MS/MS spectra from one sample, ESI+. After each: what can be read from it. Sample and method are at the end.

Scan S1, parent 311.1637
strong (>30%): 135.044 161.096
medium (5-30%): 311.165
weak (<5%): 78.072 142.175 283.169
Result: Composition C20H23O3+; not identified further. Class: Linear 1,3-diarylpropanoids. Confidence 1.00. Retention time: 922 s.
Annotated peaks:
311.165 C20H23O3+ (precursor)
161.096 C11H13O+
135.044 C8H7O2+

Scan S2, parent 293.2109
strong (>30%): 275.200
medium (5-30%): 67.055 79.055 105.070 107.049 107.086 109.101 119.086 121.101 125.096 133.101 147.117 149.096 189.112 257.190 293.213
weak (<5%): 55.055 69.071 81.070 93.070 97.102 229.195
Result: Composition C18H29O3+; not identified further. Confidence 1.00. Retention time: 926 s.
Annotated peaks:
293.213 C18H29O3+ (precursor)
275.200 C18H27O2+ loss of H2O
257.190 C18H25O+ loss of 2 H2O
149.096 C10H13O+
147.117 C11H15+
133.101 C10H13+
125.096 C8H13O+
121.101 C9H13+
119.086 C9H11+
109.101 C8H13+
107.086 C8H11+
107.049 C7H7O+
105.070 C8H9+
97.102 C7H13+
93.070 C7H9+
81.070 C6H9+
79.055 C6H7+
69.071 C5H9+
67.055 C5H7+
55.055 C4H7+

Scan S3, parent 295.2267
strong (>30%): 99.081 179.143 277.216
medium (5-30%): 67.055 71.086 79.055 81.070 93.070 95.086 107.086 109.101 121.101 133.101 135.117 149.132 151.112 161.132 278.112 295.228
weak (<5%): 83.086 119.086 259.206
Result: Likely formula C18H30O3 ([M+H]+, ion C18H31O3+). Confidence 0.92. Retention time: 934 s.
Annotated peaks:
295.228 C18H31O3+ (precursor)
277.216 C18H29O2+ loss of H2O
259.206 C18H27O+ loss of 2 H2O
179.143 C12H19O+
161.132 C12H17+
151.112 C10H15O+
149.132 C11H17+
135.117 C10H15+
133.101 C10H13+
121.101 C9H13+
119.086 C9H11+
109.101 C8H13+
107.086 C8H11+
99.081 C6H11O+
95.086 C7H11+
93.070 C7H9+
83.086 C6H11+
81.070 C6H9+
79.055 C6H7+
71.086 C5H11+
67.055 C5H7+

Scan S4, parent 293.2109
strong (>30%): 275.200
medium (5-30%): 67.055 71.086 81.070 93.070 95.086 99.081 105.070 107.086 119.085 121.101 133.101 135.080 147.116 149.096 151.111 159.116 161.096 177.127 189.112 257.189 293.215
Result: Composition C18H29O3+; not identified further. Confidence 1.00. Retention time: 913 s.
Annotated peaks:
275.200 C18H27O2+ loss of H2O
257.189 C18H25O+ loss of 2 H2O
177.127 C12H17O+
161.096 C11H13O+
159.116 C12H15+
151.111 C10H15O+
149.096 C10H13O+
147.116 C11H15+
135.080 C9H11O+
133.101 C10H13+
121.101 C9H13+
119.085 C9H11+
107.086 C8H11+
105.070 C8H9+
99.081 C6H11O+
95.086 C7H11+
93.070 C7H9+
81.070 C6H9+
71.086 C5H11+
67.055 C5H7+

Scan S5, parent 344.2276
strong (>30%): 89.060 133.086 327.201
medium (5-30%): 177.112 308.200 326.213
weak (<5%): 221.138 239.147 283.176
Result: Best structure, with high confidence: heptaethylene glycol, OCCOCCOCCOCCOCCOCCOCCO (C14H30O8, [M+NH4]+). Class: Organooxygen compounds. Confidence 0.94. Retention time: 953 s.
Candidates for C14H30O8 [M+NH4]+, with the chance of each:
heptaethylene glycol, OCCOCCOCCOCCOCCOCCOCCO, p=0.94
none of these, p=0.06
Annotated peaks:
327.201 C14H31O8+ loss of NH3
177.112 C8H17O4+ (piece *CCOCCOCCOCCO)
133.086 C6H13O3+ (piece *CCOCCOCCO)
89.060 C4H9O2+ (piece *CCOCCO)

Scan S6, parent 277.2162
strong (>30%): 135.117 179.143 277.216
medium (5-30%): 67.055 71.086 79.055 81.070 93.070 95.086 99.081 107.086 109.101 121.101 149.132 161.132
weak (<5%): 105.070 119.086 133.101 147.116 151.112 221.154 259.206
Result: Composition C18H29O2+; not identified further. Confidence 1.00. Retention time: 936 s.
Annotated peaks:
277.216 C18H29O2+ (precursor)
259.206 C18H27O+ loss of H2O
221.154 C14H21O2+ loss of C4H8
179.143 C12H19O+ loss of C6H10O
161.132 C12H17+
151.112 C10H15O+
149.132 C11H17+
147.116 C11H15+
135.117 C10H15+
133.101 C10H13+
121.101 C9H13+
119.086 C9H11+
109.101 C8H13+
107.086 C8H11+
105.070 C8H9+
99.081 C6H11O+
95.086 C7H11+
93.070 C7H9+
81.070 C6H9+
79.055 C6H7+
71.086 C5H11+
67.055 C5H7+

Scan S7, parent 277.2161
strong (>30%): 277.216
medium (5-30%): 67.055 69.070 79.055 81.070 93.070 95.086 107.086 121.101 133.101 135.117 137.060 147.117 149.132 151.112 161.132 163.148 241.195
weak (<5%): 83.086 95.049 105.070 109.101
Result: Composition C18H29O2+; not identified further. Confidence 1.00. Retention time: 963 s.
Annotated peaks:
277.216 C18H29O2+ (precursor)
241.195 C18H25+ loss of 2 H2O
163.148 C12H19+
161.132 C12H17+
151.112 C10H15O+
149.132 C11H17+
147.117 C11H15+
137.060 C8H9O2+
135.117 C10H15+
133.101 C10H13+
121.101 C9H13+
109.101 C8H13+
107.086 C8H11+
105.070 C8H9+
95.086 C7H11+
95.049 C6H7O+
93.070 C7H9+
83.086 C6H11+
81.070 C6H9+
79.055 C6H7+
69.070 C5H9+
67.055 C5H7+

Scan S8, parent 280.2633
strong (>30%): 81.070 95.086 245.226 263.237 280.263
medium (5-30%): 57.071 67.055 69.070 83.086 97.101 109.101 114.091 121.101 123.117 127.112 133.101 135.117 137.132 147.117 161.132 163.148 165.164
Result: Composition C18H34NO+; not identified further. Confidence 1.00. Retention time: 905 s.
Annotated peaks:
280.263 C18H34NO+ (precursor)
263.237 C18H31O+ loss of NH3
245.226 C18H29+ loss of H2O + NH3
165.164 C12H21+
163.148 C12H19+
147.117 C11H15+
137.132 C10H17+
135.117 C10H15+
133.101 C10H13+
127.112 C8H15O+
123.117 C9H15+
121.101 C9H13+
114.091 C6H12NO+
109.101 C8H13+
97.101 C7H13+
95.086 C7H11+
83.086 C6H11+
81.070 C6H9+
69.070 C5H9+
67.055 C5H7+
57.071 C4H9+

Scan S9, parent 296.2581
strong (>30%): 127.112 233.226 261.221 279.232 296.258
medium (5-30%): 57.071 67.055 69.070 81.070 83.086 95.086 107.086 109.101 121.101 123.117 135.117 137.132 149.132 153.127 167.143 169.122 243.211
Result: Composition C18H34NO2+; not identified further. Confidence 1.00. Retention time: 945 s.
Annotated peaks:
296.258 C18H34NO2+ (precursor)
279.232 C18H31O2+ loss of NH3
261.221 C18H29O+ loss of H2O + NH3
243.211 C18H27+ loss of 2 H2O + NH3
233.226 C17H29+ loss of CH5NO2
169.122 C10H17O2+
167.143 C11H19O+
153.127 C10H17O+
149.132 C11H17+
137.132 C10H17+
135.117 C10H15+
127.112 C8H15O+
123.117 C9H15+
121.101 C9H13+
109.101 C8H13+
107.086 C8H11+
95.086 C7H11+
83.086 C6H11+
81.070 C6H9+
69.070 C5H9+
67.055 C5H7+
57.071 C4H9+

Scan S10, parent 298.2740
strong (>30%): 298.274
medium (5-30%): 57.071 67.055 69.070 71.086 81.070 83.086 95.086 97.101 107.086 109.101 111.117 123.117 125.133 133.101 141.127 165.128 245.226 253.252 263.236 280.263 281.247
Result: Composition C18H36NO2+; not identified further. Confidence 1.00. Retention time: 963 s.
Annotated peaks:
298.274 C18H36NO2+ (precursor)
281.247 C18H33O2+ loss of NH3
280.263 C18H34NO+ loss of H2O
263.236 C18H31O+ loss of H2O + NH3
253.252 C17H33O+ loss of CH3NO
245.226 C18H29+ loss of 2 H2O + NH3
141.127 C9H17O+
133.101 C10H13+
125.133 C9H17+
123.117 C9H15+
111.117 C8H15+
109.101 C8H13+
107.086 C8H11+
97.101 C7H13+
95.086 C7H11+
83.086 C6H11+
81.070 C6H9+
71.086 C5H11+
69.070 C5H9+
67.055 C5H7+
57.071 C4H9+

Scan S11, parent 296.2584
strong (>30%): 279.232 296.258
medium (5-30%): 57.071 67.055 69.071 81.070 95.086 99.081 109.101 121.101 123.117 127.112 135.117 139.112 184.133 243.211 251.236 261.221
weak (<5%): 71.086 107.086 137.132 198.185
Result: Composition C18H34NO2+; not identified further. Confidence 1.00. Retention time: 912 s.
Annotated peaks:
296.258 C18H34NO2+ (precursor)
279.232 C18H31O2+ loss of NH3
261.221 C18H29O+ loss of H2O + NH3
251.236 C17H31O+ loss of CH3NO
243.211 C18H27+ loss of 2 H2O + NH3
198.185 C12H24NO+ loss of C6H10O
184.133 C10H18NO2+
139.112 C9H15O+
137.132 C10H17+
135.117 C10H15+
127.112 C8H15O+
123.117 C9H15+
121.101 C9H13+
109.101 C8H13+
107.086 C8H11+
99.081 C6H11O+
95.086 C7H11+
81.070 C6H9+
71.086 C5H11+
69.071 C5H9+
67.055 C5H7+
57.071 C4H9+

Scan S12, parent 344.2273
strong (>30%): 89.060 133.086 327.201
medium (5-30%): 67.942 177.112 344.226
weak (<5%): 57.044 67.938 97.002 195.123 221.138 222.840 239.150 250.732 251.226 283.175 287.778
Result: Best structure, with high confidence: heptaethylene glycol, OCCOCCOCCOCCOCCOCCOCCO (C14H30O8, [M+NH4]+). Class: Organooxygen compounds. Confidence 0.93. Retention time: 924 s.
Candidates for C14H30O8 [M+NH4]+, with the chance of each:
heptaethylene glycol, OCCOCCOCCOCCOCCOCCOCCO, p=0.93
none of these, p=0.07
Annotated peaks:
344.226 C14H34NO8+ (precursor)
327.201 C14H31O8+ loss of NH3
177.112 C8H17O4+ (piece *CCOCCOCCOCCO)
133.086 C6H13O3+ (piece *CCOCCOCCO)
89.060 C4H9O2+ (piece *CCOCCO)

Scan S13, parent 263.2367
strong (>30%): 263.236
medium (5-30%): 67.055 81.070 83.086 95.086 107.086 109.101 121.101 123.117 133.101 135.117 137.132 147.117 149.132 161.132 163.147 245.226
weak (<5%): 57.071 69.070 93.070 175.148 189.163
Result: Composition C18H31O+; not identified further. Class: Fatty Acyls. Confidence 1.00. Retention time: 958 s.
Annotated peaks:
263.236 C18H31O+ (precursor)
245.226 C18H29+ loss of H2O
189.163 C14H21+ loss of C4H10O
175.148 C13H19+ loss of C5H12O
163.147 C12H19+
161.132 C12H17+
149.132 C11H17+
147.117 C11H15+
137.132 C10H17+
135.117 C10H15+
133.101 C10H13+
123.117 C9H15+
121.101 C9H13+
109.101 C8H13+
107.086 C8H11+
95.086 C7H11+
93.070 C7H9+
83.086 C6H11+
81.070 C6H9+
69.070 C5H9+
67.055 C5H7+
57.071 C4H9+

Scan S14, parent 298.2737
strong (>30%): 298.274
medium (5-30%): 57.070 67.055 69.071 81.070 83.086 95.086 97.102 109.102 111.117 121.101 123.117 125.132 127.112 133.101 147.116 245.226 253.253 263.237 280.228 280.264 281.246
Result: Composition C18H36NO2+; not identified further. Confidence 1.00. Retention time: 951 s.
Annotated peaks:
298.274 C18H36NO2+ (precursor)
280.264 C18H34NO+ loss of H2O
263.237 C18H31O+ loss of H2O + NH3
253.253 C17H33O+ loss of CH3NO
245.226 C18H29+ loss of 2 H2O + NH3
147.116 C11H15+
133.101 C10H13+
127.112 C8H15O+
125.132 C9H17+
123.117 C9H15+
121.101 C9H13+
111.117 C8H15+
109.102 C8H13+
97.102 C7H13+
95.086 C7H11+
83.086 C6H11+
81.070 C6H9+
69.071 C5H9+
67.055 C5H7+
57.070 C4H9+

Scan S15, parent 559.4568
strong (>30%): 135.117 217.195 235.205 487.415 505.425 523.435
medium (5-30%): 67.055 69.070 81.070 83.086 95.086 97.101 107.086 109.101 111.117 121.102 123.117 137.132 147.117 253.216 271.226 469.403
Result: Likely formula C32H62O7 ([M+H]+, ion C32H63O7+). Class: Fatty Acyls. Confidence 0.98. Retention time: 942 s.
Candidates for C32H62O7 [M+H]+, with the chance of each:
O=C(O)CCCCCCCCC(O)CCCCCCOC(=O)CCCCCCCCC(O)CCCCCCO, p=0.10
O=C(O)CCCCCCCCC(CCCCCCO)OC(=O)CCCCCCCCC(O)CCCCCCO, p=0.06
none of these, p=0.84
Annotated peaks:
523.435 C32H59O5+ loss of 2 H2O
505.425 C32H57O4+ loss of 3 H2O
487.415 C32H55O3+ loss of H8O4
469.403 C32H53O2+ loss of H10O5
271.226 C16H31O3+
253.216 C16H29O2+
235.205 C16H27O+
217.195 C16H25+
147.117 C11H15+
137.132 C10H17+
135.117 C10H15+
123.117 C9H15+
121.102 C9H13+
111.117 C8H15+
109.101 C8H13+
107.086 C8H11+
97.101 C7H13+
95.086 C7H11+
83.086 C6H11+
81.070 C6H9+
69.070 C5H9+
67.055 C5H7+

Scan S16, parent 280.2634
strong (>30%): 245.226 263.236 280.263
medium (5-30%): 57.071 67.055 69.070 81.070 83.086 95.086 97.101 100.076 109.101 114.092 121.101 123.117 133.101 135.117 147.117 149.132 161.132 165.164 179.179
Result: Composition C18H34NO+; not identified further. Confidence 1.00. Retention time: 946 s.
Annotated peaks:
280.263 C18H34NO+ (precursor)
263.236 C18H31O+ loss of NH3
245.226 C18H29+ loss of H2O + NH3
179.179 C13H23+
165.164 C12H21+
149.132 C11H17+
147.117 C11H15+
135.117 C10H15+
133.101 C10H13+
123.117 C9H15+
121.101 C9H13+
114.092 C6H12NO+
109.101 C8H13+
100.076 C5H10NO+
97.101 C7H13+
95.086 C7H11+
83.086 C6H11+
81.070 C6H9+
69.070 C5H9+
67.055 C5H7+
57.071 C4H9+

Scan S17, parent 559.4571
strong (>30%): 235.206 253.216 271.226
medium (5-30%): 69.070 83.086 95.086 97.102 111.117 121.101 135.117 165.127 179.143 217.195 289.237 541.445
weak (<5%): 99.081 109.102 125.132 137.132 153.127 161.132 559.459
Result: Ion formula probably C32H63O7+. This ion alone may not settle the call. Confidence 0.75. Retention time: 916 s.
Annotated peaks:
559.459 C32H63O7+ (precursor)
541.445 C32H61O6+ loss of H2O
289.237 C16H33O4+
271.226 C16H31O3+
253.216 C16H29O2+
235.206 C16H27O+
217.195 C16H25+
179.143 C12H19O+
165.127 C11H17O+
161.132 C12H17+
153.127 C10H17O+
137.132 C10H17+
135.117 C10H15+
121.101 C9H13+
111.117 C8H15+
97.102 C7H13+
95.086 C7H11+
83.086 C6H11+
69.070 C5H9+

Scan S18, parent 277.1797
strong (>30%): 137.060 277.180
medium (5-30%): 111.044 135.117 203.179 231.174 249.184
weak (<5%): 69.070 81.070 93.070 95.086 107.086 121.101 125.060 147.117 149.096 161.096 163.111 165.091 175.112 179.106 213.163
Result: Composition C17H25O3+; not identified further. Confidence 1.00. Retention time: 961 s.
Annotated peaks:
277.180 C17H25O3+ (precursor)
249.184 C16H25O2+ loss of CO
231.174 C16H23O+ loss of CH2O2
203.179 C15H23+ loss of C2H2O3
175.112 C12H15O+
161.096 C11H13O+
149.096 C10H13O+
147.117 C11H15+
137.060 C8H9O2+
135.117 C10H15+
121.101 C9H13+
111.044 C6H7O2+
81.070 C6H9+

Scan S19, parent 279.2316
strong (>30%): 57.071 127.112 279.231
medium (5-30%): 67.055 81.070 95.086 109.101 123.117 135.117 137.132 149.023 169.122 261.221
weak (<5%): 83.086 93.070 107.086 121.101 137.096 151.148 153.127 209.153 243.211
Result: Composition C18H31O2+; not identified further. Confidence 1.00. Retention time: 908 s.
Annotated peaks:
279.231 C18H31O2+ (precursor)
261.221 C18H29O+ loss of H2O
243.211 C18H27+ loss of 2 H2O
209.153 C13H21O2+ loss of C5H10
169.122 C10H17O2+
153.127 C10H17O+
151.148 C11H19+
137.132 C10H17+
137.096 C9H13O+
135.117 C10H15+
127.112 C8H15O+
123.117 C9H15+
121.101 C9H13+
109.101 C8H13+
107.086 C8H11+
95.086 C7H11+
93.070 C7H9+
83.086 C6H11+
81.070 C6H9+
67.055 C5H7+
57.071 C4H9+

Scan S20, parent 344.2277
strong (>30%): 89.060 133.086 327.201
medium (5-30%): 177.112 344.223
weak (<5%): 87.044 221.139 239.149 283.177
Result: Best structure, with high confidence: heptaethylene glycol, OCCOCCOCCOCCOCCOCCOCCO (C14H30O8, [M+NH4]+). Class: Organooxygen compounds. Confidence 0.95. Retention time: 969 s.
Candidates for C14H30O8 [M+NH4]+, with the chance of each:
heptaethylene glycol, OCCOCCOCCOCCOCCOCCOCCO, p=0.95
none of these, p=0.05
Annotated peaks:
327.201 C14H31O8+ loss of NH3
177.112 C8H17O4+ (piece *CCOCCOCCOCCO)
133.086 C6H13O3+ (piece *CCOCCOCCO)
89.060 C4H9O2+ (piece *CCOCCO)

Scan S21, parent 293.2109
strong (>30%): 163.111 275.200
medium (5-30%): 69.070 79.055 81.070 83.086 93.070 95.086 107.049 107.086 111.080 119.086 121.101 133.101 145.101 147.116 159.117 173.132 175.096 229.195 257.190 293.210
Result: Composition C18H29O3+; not identified further. Class: Fatty Acyls. Confidence 0.99. Retention time: 940 s.
Annotated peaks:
293.210 C18H29O3+ (precursor)
275.200 C18H27O2+ loss of H2O
257.190 C18H25O+ loss of 2 H2O
229.195 C17H25+ loss of CH2O2 + H2O
173.132 C13H17+
163.111 C11H15O+
159.117 C12H15+
147.116 C11H15+
145.101 C11H13+
133.101 C10H13+
121.101 C9H13+
119.086 C9H11+
111.080 C7H11O+
107.086 C8H11+
107.049 C7H7O+
95.086 C7H11+
93.070 C7H9+
83.086 C6H11+
81.070 C6H9+
79.055 C6H7+
69.070 C5H9+

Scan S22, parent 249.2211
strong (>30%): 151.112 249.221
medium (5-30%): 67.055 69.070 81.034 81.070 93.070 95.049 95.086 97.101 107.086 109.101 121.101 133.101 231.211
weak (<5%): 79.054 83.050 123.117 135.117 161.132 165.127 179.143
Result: Composition C17H29O+; not identified further. Confidence 1.00. Retention time: 967 s.
Annotated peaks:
249.221 C17H29O+ (precursor)
231.211 C17H27+ loss of H2O
179.143 C12H19O+ loss of C5H10
165.127 C11H17O+ loss of C6H12
161.132 C12H17+ loss of C5H12O
151.112 C10H15O+ loss of C7H14
135.117 C10H15+
133.101 C10H13+
123.117 C9H15+
121.101 C9H13+
109.101 C8H13+
107.086 C8H11+
97.101 C7H13+
95.086 C7H11+
95.049 C6H7O+
93.070 C7H9+
83.050 C5H7O+
81.070 C6H9+
81.034 C5H5O+
79.054 C6H7+
69.070 C5H9+
67.055 C5H7+

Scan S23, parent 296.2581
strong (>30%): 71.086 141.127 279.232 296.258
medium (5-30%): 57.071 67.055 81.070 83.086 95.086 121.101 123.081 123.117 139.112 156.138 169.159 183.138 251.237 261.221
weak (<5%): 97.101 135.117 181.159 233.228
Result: Composition C18H34NO2+; not identified further. Confidence 1.00. Retention time: 922 s.
Annotated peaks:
296.258 C18H34NO2+ (precursor)
279.232 C18H31O2+ loss of NH3
261.221 C18H29O+ loss of H2O + NH3
251.237 C17H31O+ loss of CH3NO
183.138 C11H19O2+
181.159 C12H21O+
169.159 C11H21O+
156.138 C9H18NO+
141.127 C9H17O+
139.112 C9H15O+
135.117 C10H15+
123.117 C9H15+
123.081 C8H11O+
121.101 C9H13+
97.101 C7H13+
95.086 C7H11+
83.086 C6H11+
81.070 C6H9+
71.086 C5H11+
67.055 C5H7+
57.071 C4H9+

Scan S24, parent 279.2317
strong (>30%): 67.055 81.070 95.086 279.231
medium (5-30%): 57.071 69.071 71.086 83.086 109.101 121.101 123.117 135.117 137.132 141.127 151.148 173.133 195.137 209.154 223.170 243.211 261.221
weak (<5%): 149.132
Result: Composition C18H31O2+; not identified further. Confidence 1.00. Retention time: 918 s.
Annotated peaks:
279.231 C18H31O2+ (precursor)
261.221 C18H29O+ loss of H2O
243.211 C18H27+ loss of 2 H2O
223.170 C14H23O2+ loss of C4H8
209.154 C13H21O2+ loss of C5H10
195.137 C12H19O2+ loss of C6H12
151.148 C11H19+
149.132 C11H17+
141.127 C9H17O+
137.132 C10H17+
135.117 C10H15+
123.117 C9H15+
121.101 C9H13+
109.101 C8H13+
95.086 C7H11+
83.086 C6H11+
81.070 C6H9+
71.086 C5H11+
69.071 C5H9+
67.055 C5H7+
57.071 C4H9+

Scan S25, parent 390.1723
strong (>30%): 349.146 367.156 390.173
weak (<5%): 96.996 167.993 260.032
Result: No annotation. Retention time: 943 s.

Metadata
Sample origin: Solanum
Mass spectrometer: Q Exactive Plus
Preparation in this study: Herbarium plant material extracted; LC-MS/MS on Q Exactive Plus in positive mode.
Method: positive mode, Q Exactive Plus
Material: herbarium plant specimen
Data set: RFA Herbarium Solanum samples 2018
Tags: Solanum, Herbarium
Accession: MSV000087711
